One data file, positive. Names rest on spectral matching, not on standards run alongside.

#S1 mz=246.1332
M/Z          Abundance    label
84.0447      0.20         C4H6NO+
84.0819      0.03
86.0616      0.05
95.0158      0.04
96.0870      0.04
100.0384     0.04
114.0575     0.03
116.0717     0.04
118.0878     0.08
119.0875     0.03
130.0518     0.15
132.0649     0.10         C5H10NO3+
137.1048     0.06
138.0922     0.10         C8H12NO+
156.1026     0.28         C8H14NO2+ (loss of C3H6O3)
158.0787     0.04
158.1185     0.05         C8H16NO2+ (loss of C3H4O3)
174.0332     0.03
182.1143     0.07
183.1136     0.06
183.1604     0.04
184.0591     0.03
184.0968     1.00         C9H14NO3+ (loss of C2H6O2)
185.0966     0.07
186.1115     0.03
200.1265     0.18
201.1304     0.05
216.9932     0.04
219.0325     0.04
229.1341     0.04
230.1005     0.16
Assignment: The ion is C11H20NO5+. Likely class: Carboxylic acids and derivatives. RT = 0.4 min

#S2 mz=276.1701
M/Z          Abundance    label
84.0811      0.12         C5H10N+
91.0553      0.39         C7H7+
91.0737      0.08
103.0560     0.11
110.0712     0.15         C5H8N3+
112.0758     0.11         C6H10NO+
113.0359     0.12
116.0638     0.07
119.0760     0.11
120.0815     1.00         C8H10N+
120.1075     0.07
121.0830     0.13
128.0536     0.07
130.0654     0.18         C9H8N+
131.0692     0.07
132.0827     0.11
145.0731     0.07
146.0613     0.07
147.0925     0.22         C9H11N2+
157.0786     0.12
168.0912     0.22
175.0863     0.69         C10H11N2O+
176.0915     0.19
184.1154     0.07
186.1290     0.74
187.1320     0.22
201.0593     0.06
203.0814     0.20         C11H11N2O2+ (loss of C4H11N)
214.1219     0.16
230.1373     0.09
231.1489     0.28         C14H19N2O+ (loss of CH3NO)
232.1098     0.09
232.1468     0.11
259.1435     0.90         C15H19N2O2+ (loss of NH3)
260.1445     0.27
276.1714     0.11         C15H22N3O2+ (precursor)
Assignment: The ion is C15H22N3O2+. RT = 0.6 min.
Possible structures for C15H21N3O2 [M+H]+ (probability): 0.17 3-(4-aminobutyl)-6-benzylpiperazine-2,5-dione, NCCCCC1NC(=O)C(Cc2ccccc2)NC1=O; 0.03 CC(C)(N)CC1NC(=O)C(Cc2ccccc2)NC1=O (in silico); 0.80 other

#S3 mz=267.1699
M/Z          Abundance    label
97.9909      0.04
109.0656     0.04         C7H9O+
111.0822     0.05
113.0370     0.05
118.0664     0.06
120.0802     0.14         C8H10N+
122.0408     0.04
123.0782     0.04
132.0940     0.05
134.0136     0.04
137.0599     1.00         C8H9O2+
137.0972     0.09         C9H13O+
138.0635     0.16
146.0591     0.06
152.0428     0.04
156.0137     0.04
159.0898     0.06
179.0682     0.12
180.0769     0.05
182.0259     0.04
182.0976     0.08         C13H12N+ (loss of CH11NO3)
183.1173     0.04
188.0693     0.07
188.1124     0.05
189.0754     0.09
190.1287     0.05
191.1435     0.04         C13H19O+ (loss of CH4N2O2)
198.9691     0.04
205.1098     0.04
213.1530     0.05
216.1025     0.05
235.0657     0.04
239.1109     0.04
248.1273     0.04
250.1411     0.15
251.1475     0.06
Assignment: Likely formula C14H22N2O3 ([M+H]+, ion C14H23N2O3+). Likely class: Phenols. RT = 0.9 min

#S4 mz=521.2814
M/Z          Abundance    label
86.0955      0.05
89.0189      0.04
102.0575     0.05
120.0824     0.08
130.0516     0.11
132.1017     0.49         C6H14NO2+
133.1061     0.09
145.0599     0.04
147.0909     0.04
155.0892     0.04
159.0892     0.05
167.0406     0.05
177.1137     0.06         C9H13N4+
186.0977     0.05
198.1127     0.24         C10H16NO3+
199.0774     0.04
204.0950     0.05
215.1328     0.04
217.1171     0.10
241.1024     0.06
243.1337     0.06         C11H19N2O4+
244.1177     0.42         C11H18NO5+
245.0888     0.04         C8H13N4O5+
260.1006     0.08
261.1443     1.00         C11H21N2O5+
262.1454     0.08
271.2217     0.05
273.1312     0.04
278.0326     0.05
293.0511     0.05         C10H13O10+
299.0333     0.05
318.9204     0.04
320.1429     0.07
323.1032     0.04
325.1069     0.04
462.2561     0.05
Assignment: The ion is C22H41N4O10+. RT = 1.0 min

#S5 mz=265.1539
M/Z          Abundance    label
93.0739      0.04
103.0569     0.20
107.0483     0.24         C7H7O+
120.0800     1.00         C8H10N+
121.0912     0.06
141.0990     0.03
148.0588     0.03
150.0189     0.03
159.0912     0.03
160.1227     0.03
161.0608     0.04
170.0521     0.04
174.1089     0.05
203.0209     0.04
231.0171     0.03
Assignment: Likely formula C14H20N2O3 ([M+H]+, ion C14H21N2O3+). RT = 1.3 min

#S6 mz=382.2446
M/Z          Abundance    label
83.0651      0.04
94.0563      0.04
95.0590      0.04
110.0712     1.00         C5H8N3+
110.1009     0.06
111.0760     0.09
118.0237     0.05
120.0796     0.05
136.0726     0.06         C3H10N3O3+
138.0683     0.10
157.0543     0.09
164.0483     0.04
178.1334     0.46         C10H16N3+
179.1370     0.05
180.1457     0.04         C5H18N5O2+
181.0286     0.04
190.1316     0.04
196.1840     0.04
199.1854     0.04
206.1290     0.09         C11H16N3O+
213.0954     0.06
221.0918     0.05         C11H13N2O3+
223.1525     0.40
224.1542     0.08
237.1247     0.06         C12H17N2O3+
242.1228     0.05
251.1507     0.18         C12H19N4O2+
258.1166     0.05
269.1636     0.05
280.9446     0.07
293.1784     0.05
304.2245     0.04         C14H30N3O4+ (loss of C4H2N2)
304.9535     0.04
312.1018     0.05
338.2057     0.06
346.2241     0.07         C18H28N5O2+ (loss of 2 H2O)
Assignment: Likely formula C18H31N5O4 ([M+H]+, ion C18H32N5O4+). RT = 2.0 min.
Possible structures for C18H31N5O4 [M+H]+ (probability): 0.15 CC(C)CC(NC(=O)C(CC(C)C)NC(=O)C(N)Cc1cnc[nH]1)C(=O)O; 0.15 CCC(C)C(NC(=O)C(NC(=O)C(N)Cc1cnc[nH]1)C(C)CC)C(=O)O; 0.11 CCC(C)C(NC(=O)C(N)Cc1cnc[nH]1)C(=O)NC(CC(C)C)C(=O)O; 0.09 CCC(C)C(NC(=O)C(CC(C)C)NC(=O)C(N)Cc1cnc[nH]1)C(=O)O; 0.08 CCC(C)C(NC(=O)C(Cc1cnc[nH]1)NC(=O)C(N)CC(C)C)C(=O)O; 0.42 other

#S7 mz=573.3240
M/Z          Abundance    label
101.0704     0.16         C4H9N2O+
102.0562     0.18
129.0671     0.19
157.0960     0.20
171.1483     0.99
173.0940     0.30
183.1123     0.41
185.1626     0.09
186.1246     0.12         C8H16N3O2+
199.1447     0.80         C10H19N2O2+
200.1456     0.20
201.0921     0.13         C13H13O2+
201.1231     0.10         C9H17N2O3+
228.1332     0.15         C8H16N6O2+•
229.1198     0.99         C11H13N6+
230.1190     0.13
247.1322     0.21
255.1676     0.09         C8H23N4O5+
256.1653     1.00         C12H22N3O3+
257.1678     0.13
258.1083     0.61         C10H16N3O5+
258.1820     0.10         C12H24N3O3+
259.1090     0.18
299.2115     0.15         C19H27N2O+
300.1560     0.10         C13H22N3O5+
318.1876     0.12
327.2018     0.29
328.2079     0.11
329.1852     0.16         C16H27NO6+•
339.1678     0.15         C15H23N4O5+
357.1759     0.35         C15H25N4O6+
375.1881     0.12         C15H27N4O7+
428.2601     0.10         C17H38N3O9+
456.2425     0.27
484.2301     0.15         C22H34N3O9+ (loss of C3H11N3)
573.3187     0.11         C25H45N6O9+ (precursor)
Assignment: Likely formula C25H44N6O9 ([M+H]+, ion C25H45N6O9+). Likely class: Carboxylic acids and derivatives. RT = 2.5 min.
Possible structures for C25H44N6O9 [M+H]+ (probability): 0.11 CC(NC(=O)CNC(=O)C(NC(=O)C(N)C(C)C)C(C)C)C(=O)NC(CCC(=O)O)C(=O)NC(C(=O)O)C(C)C (in silico); 0.89 other

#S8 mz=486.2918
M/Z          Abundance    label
157.0980     0.14         C7H13N2O2+
157.1339     0.14         C8H17N2O+
167.1144     0.03
169.1323     0.04
185.0923     0.11         C8H13N2O3+
185.1291     0.16         C9H17N2O2+
215.1385     1.00         C10H19N2O3+
216.1419     0.05
272.1554     0.04
302.1703     0.17         C13H24N3O5+
Assignment: Likely formula C22H39N5O7 ([M+H]+, ion C22H40N5O7+). Likely class: Polypeptides. RT = 2.7 min.
Possible structures for C22H39N5O7 [M+H]+ (probability): 0.09 CC(C)CC(N)C(=O)NC(C)C(=O)NC(CO)C(=O)N1CCCC1C(=O)NC(C(=O)O)C(C)C (in silico); 0.03 CC(C)CC(NC(=O)C(C)N)C(=O)NC(CO)C(=O)N1CCCC1C(=O)NC(C(=O)O)C(C)C (in silico); 0.88 other

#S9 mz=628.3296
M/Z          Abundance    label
127.0881     0.04
132.1018     0.08         C6H14NO2+
141.0647     0.03
141.1000     0.05
155.0777     0.11
159.0850     0.07
173.0508     0.03
173.0881     0.05
185.0913     0.04
186.1256     0.22
187.0719     0.22         C7H11N2O4+
187.1059     0.06
197.1263     0.09
204.0858     0.04
214.1194     0.08         C9H16N3O3+
215.1192     0.04         C13H15N2O+
243.1340     0.24         C11H19N2O4+
244.1349     0.03
256.1289     0.12         C11H18N3O4+
261.1464     0.06         C12H17N6O+
284.1250     0.63
285.1234     0.11         C16H17N2O3+
287.1343     0.05
302.1441     0.12         C10H24NO9+
314.1296     0.04
318.1646     0.11         C11H22N6O5+•
369.2158     0.07
397.2042     0.10         C13H29N6O8+
415.2188     1.00         C18H31N4O7+
416.2216     0.33
438.2118     0.04
452.1585     0.03
625.0345     0.04
Assignment: Likely formula C27H45N7O10 ([M+H]+, ion C27H46N7O10+). RT = 2.9 min.
Possible structures for C27H45N7O10 [M+H]+ (probability): 0.08 CCC(C)C(NC(=O)C(CCC(=O)O)NC(=O)CNC(=O)C1CCCN1C(=O)C(NC(=O)C(N)CC(N)=O)C(C)C)C(=O)O (in silico); 0.03 CC(C)CC(NC(=O)C(CCC(=O)O)NC(=O)CNC(=O)C1CCCN1C(=O)C(NC(=O)C(N)CC(N)=O)C(C)C)C(=O)O (in silico); 0.89 other

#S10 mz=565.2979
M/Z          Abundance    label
86.0967      0.06         C5H12N+
101.0712     0.04
120.0806     0.08         C8H10N+
157.1321     0.05
158.0970     0.03
176.1056     0.06
177.1025     0.04         C10H13N2O+
185.1277     0.04
189.1229     0.17         C8H17N2O3+
205.0968     0.16         C11H13N2O2+
221.1283     1.00         C12H17N2O2+
222.1303     0.15
242.1488     0.05
249.1231     0.50         C13H17N2O3+
250.1264     0.06
276.1339     0.07         C14H18N3O3+
288.1334     0.09
306.1440     0.85
307.1476     0.13
349.1862     0.11
359.1700     0.04         C17H27O8+
377.1802     0.26
378.1841     0.05
462.2675     0.03
490.2637     0.04
Assignment: Likely formula C26H40N6O8 ([M+H]+, ion C26H41N6O8+). Likely class: Polypeptides. RT = 3.1 min

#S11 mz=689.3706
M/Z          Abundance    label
120.0808     0.09         C8H10N+
129.1023     0.08         C6H13N2O+
136.0777     0.11
147.1086     0.07
181.0566     0.07
183.1016     0.11
185.1667     0.06
187.1043     0.14
199.0708     0.09         C8H11N2O4+
199.1791     0.13
215.1359     0.07
217.0826     0.07
217.1214     0.06
227.0674     0.23
228.1821     0.07         C10H22N5O+
233.1483     0.08
245.0764     0.91         C9H13N2O6+
246.0777     0.11
258.1576     0.07
298.1405     0.15         C13H20N3O5+
316.1520     0.07
326.1322     0.22         C9H20N5O8+
344.1451     1.00
345.1487     0.17
358.1624     0.15         C15H24N3O7+
412.2096     0.08         C19H30N3O7+
429.2397     0.15
439.2198     0.11
441.2610     0.07         C22H37N2O7+
457.2308     0.33
458.2290     0.06
471.2437     0.08
542.3169     0.06
570.3130     0.06         C26H44N5O9+
571.3220     0.06
686.4495     0.12
Assignment: Likely formula C30H52N6O12 ([M+H]+, ion C30H53N6O12+). RT = 3.2 min

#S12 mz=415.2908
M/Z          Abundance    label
86.0981      0.41
110.0723     0.18         C5H8N3+
118.0880     0.03
120.0802     0.10         C8H10N+
157.1342     1.00         C8H17N2O+
158.1388     0.06
178.1313     0.04
183.0973     0.07
185.1278     0.42         C9H17N2O2+
185.1690     0.05
186.1299     0.08
199.1784     0.24
223.1518     0.04
227.1761     0.07         C12H23N2O2+
231.1701     0.31         C11H23N2O3+
232.1761     0.05
247.0809     0.03
247.1415     0.05
292.1397     0.09
Assignment: Likely formula C20H38N4O5 ([M+H]+, ion C20H39N4O5+). RT = 3.4 min

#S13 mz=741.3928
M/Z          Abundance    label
125.0722     0.10
136.0755     0.05         C8H10NO+
157.1327     0.10
159.0896     0.10
185.0908     0.15         C6H11N5O2+•
185.1280     0.06         C9H17N2O2+
187.1088     0.58         C8H15N2O3+
224.1024     0.06
239.1405     0.05         C12H19N2O3+
242.1114     0.16
254.1140     0.08         C11H16N3O4+
256.1432     0.37
257.1458     0.09
274.1393     0.41         C11H20N3O5+
275.1427     0.06
282.1819     0.09         C14H24N3O3+
284.1380     0.77
285.1433     0.10
301.1651     0.09
326.1851     0.05
353.1606     0.21
354.1646     0.05
371.1707     1.00
372.1767     0.26
424.1968     0.10
440.2620     0.07
442.2082     0.19
443.2068     0.06
468.2592     0.06
527.2965     0.12
555.2927     0.32         C28H39N6O6+
556.2994     0.08         C25H42N5O9+
557.2706     0.54
558.2783     0.17
559.2788     0.05
741.3870     0.09         C36H53N8O9+ (precursor)
Assignment: Likely formula C36H52N8O9 ([M+H]+, ion C36H53N8O9+). RT = 3.6 min.
Possible structures for C36H52N8O9 [M+H]+ (probability): 0.12 CCC(C)C(NC(=O)C(C)N)C(=O)N1CCCC1C(=O)NC(Cc1c[nH]c2ccccc12)C(=O)NC(CO)C(=O)N1CCCC1C(=O)NC(C)C(=O)O (in silico); 0.88 other

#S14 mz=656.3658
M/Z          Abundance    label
86.0984      0.05
120.0809     0.22         C8H10N+
121.0861     0.03
136.0753     0.34         C8H10NO+
183.1025     0.04
227.1761     0.05         C12H23N2O2+
233.1638     0.79         C12H19N5+•
234.1676     0.15
235.1686     0.03
249.1593     0.37         C14H21N2O2+
250.1617     0.04
261.1594     1.00         C15H21N2O2+
262.1643     0.13
265.1198     0.16         C13H17N2O4+
277.1545     0.10         C15H21N2O3+
283.1294     0.20         C13H19N2O5+
341.1449     0.24         C14H21N4O6+
374.2451     0.15         C21H32N3O3+
375.2486     0.03
378.2026     0.07         C19H28N3O5+
638.3482     0.04
Assignment: Likely formula C34H49N5O8 ([M+H]+, ion C34H50N5O8+). RT = 3.8 min.
Possible structures for C34H49N5O8 [M+H]+ (probability): 0.08 CC(C)CC(NC(=O)C(N)Cc1ccccc1)C(=O)NC(CC(C)C)C(=O)NC(Cc1ccc(O)cc1)C(=O)NC(C(=O)O)C(C)O (in silico); 0.03 CCC(C)C(NC(=O)C(CC(C)C)NC(=O)C(N)Cc1ccccc1)C(=O)NC(Cc1ccc(O)cc1)C(=O)NC(C(=O)O)C(C)O (in silico); 0.89 other

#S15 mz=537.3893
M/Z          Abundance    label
84.0819      0.10
128.0704     0.05         C6H10NO2+
129.1018     0.19         C6H13N2O+
130.0869     0.21         C6H12NO2+
147.1129     0.35         C6H15N2O2+
148.0626     0.06
183.1006     0.19
184.1055     0.04
199.1473     0.05
209.1299     0.06
211.1443     0.07         C11H19N2O2+
213.1635     0.07         C16H21+
220.1107     0.09
225.1646     0.04         C17H21+
227.1434     0.11         C16H19O+
229.1570     0.07
234.1270     0.12
235.1328     0.69
236.1412     0.14
243.1757     0.05         C17H23O+
249.1147     0.10
295.2016     0.05
319.2435     0.19
320.2457     0.05
337.2512     0.46
338.2543     0.12
355.2608     0.06         C19H35N2O4+
396.1805     0.05
483.3574     0.70         C30H47N2O3+ (loss of 3 H2O)
484.3590     0.26
501.3671     0.74         C30H49N2O4+ (loss of 2 H2O)
502.3702     0.17
503.3753     0.05
519.3792     0.34         C30H51N2O5+ (loss of H2O)
520.3828     0.11
537.3894     1.00         C30H53N2O6+ (precursor)
Assignment: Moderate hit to Lys-CA, CC(CCC(=O)NC(CCCCN)C(=O)O)C1CCC2C3C(O)CC4CC(O)CCC4(C)C3CC(O)C12C; C30H52N2O6 as [M+H]+. The formula is firmer than the structure. RT = 4.3 min

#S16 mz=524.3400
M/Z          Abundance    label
104.0518     0.03
119.0849     0.04
133.0339     0.04
150.0590     0.16         C5H12NO2S+
161.1313     0.04
173.1318     0.03
183.1009     0.04
201.1649     0.04
211.1376     0.07
213.1634     0.04         C16H21+
215.1804     0.04         C16H23+
220.1097     0.11         C13H16O3+•
229.1597     0.06         C16H21O+
232.1006     0.04
234.1295     0.09
235.1331     1.00         C14H19O3+
236.1405     0.44         C14H20O3+•
237.1466     0.05
239.1753     0.05
251.1277     0.25         C14H19O4+
252.1325     0.06
253.1452     0.04
274.1425     0.06
297.2210     0.03
321.2571     0.09
339.2667     0.19
340.2701     0.04
398.1947     0.09
440.3169     0.05         C28H42NO3+ (loss of CH8O2S)
488.3184     0.17         C29H46NO3S+ (loss of 2 H2O)
489.3280     0.07
522.2455     0.03
Assignment: The ion is C29H50NO5S+. RT = 5.9 min.
Possible structures for C29H49NO5S [M+H]+ (probability): 0.21 Met-DCA, CSCCC(NC(=O)CCC(C)C1CCC2C3CCC4CC(O)CCC4(C)C3CC(O)C12C)C(=O)O; 0.17 Met-CDCA, CSCCC(NC(=O)CCC(C)C1CCC2C3C(O)CC4CC(O)CCC4(C)C3CCC12C)C(=O)O; 0.62 other

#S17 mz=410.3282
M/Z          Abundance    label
84.0824      0.11
95.0877      0.06
107.0860     0.06         C8H11+
109.1008     0.06         C8H13+
119.0850     0.07         C9H11+
129.1018     0.16
130.0860     0.28
133.1022     0.08         C10H13+
135.1175     0.12         C10H15+
147.1149     0.28
149.1326     0.11         C11H17+
159.1175     0.07         C12H15+
161.1318     0.15         C12H17+
163.1491     0.08         C12H19+
175.1467     0.11
177.1612     0.05
189.1629     0.06
195.1384     0.09         C12H19O2+
201.1637     0.07         C15H21+
207.1390     0.06         C13H19O2+
211.1464     0.06
215.1797     0.17         C16H23+
221.1543     0.13         C14H21O2+
229.1948     0.06
235.1682     0.06
243.2110     0.07
247.1686     0.14
249.1827     0.05
261.1831     0.10
275.2011     0.09
321.2561     0.07
337.2511     0.06
339.2662     0.10
355.2633     0.10
357.2784     1.00         C24H37O2+ (loss of 2 H2O + NH3)
358.2813     0.26
Assignment: The ion is C24H44NO4+. RT = 6.0 min

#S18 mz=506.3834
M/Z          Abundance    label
132.1019     0.26         C6H14NO2+
133.1019     0.07         C10H13+
147.1165     0.06         C11H15+
149.1348     0.05
159.1170     0.07         C12H15+
173.1307     0.04
175.1454     0.05
177.1285     0.07         C12H17O+
185.1337     0.04         C14H17+
187.1440     0.05
199.1464     0.05
201.1637     0.06         C15H21+
203.1432     0.07         C14H19O+
211.1461     0.09
213.1631     0.10         C16H21+
214.1416     0.09
215.1806     0.10         C16H23+
220.1113     0.07
225.1631     0.07         C17H21+
227.1795     0.06         C17H23+
229.1590     0.09         C16H21O+
231.1723     0.05
234.1272     0.06         C17H16N+
235.1338     1.00         C14H19O3+
236.1407     0.55         C14H20O3+•
237.1458     0.07
245.1945     0.04
257.1879     0.06
268.1321     0.10
297.2234     0.06
321.2571     0.28
322.2569     0.07
339.2676     0.41
340.2702     0.11
470.3613     0.45         C30H48NO3+ (loss of 2 H2O)
471.3654     0.16
Assignment: Likely formula C30H51NO5 ([M+H]+, ion C30H52NO5+). RT = 6.2 min.
Possible structures for C30H51NO5 [M+H]+ (probability): 0.40 leucinodeoxycholic acid, CC(C)CC(NC(=O)CCC(C)C1CCC2C3CCC4CC(O)CCC4(C)C3CC(O)C12C)C(=O)O; 0.07 Ile-DCA, CCC(C)C(NC(=O)CCC(C)C1CCC2C3CCC4CC(O)CCC4(C)C3CC(O)C12C)C(=O)O; 0.53 other

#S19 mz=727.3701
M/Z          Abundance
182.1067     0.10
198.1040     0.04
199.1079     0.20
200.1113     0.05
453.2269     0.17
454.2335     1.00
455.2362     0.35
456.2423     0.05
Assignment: Level 4: C40H48F2N8OS | [M+H]+. RT = 6.9 min

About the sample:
Species: Mus musculus
Mass spectrometer: impact
Study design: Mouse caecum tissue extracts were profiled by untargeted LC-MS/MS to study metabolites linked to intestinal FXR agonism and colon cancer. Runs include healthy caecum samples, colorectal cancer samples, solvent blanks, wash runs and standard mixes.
Run details: material: caecum tissue; extract: methanol-water (1:1); health: healthy; method: C18 RP-UHPLC, Bruker Maxis Impact, positive ESI
Study: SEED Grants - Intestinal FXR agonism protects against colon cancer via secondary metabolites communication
Tags: SEED Grants, Mouse, GNPS, Metabolomics
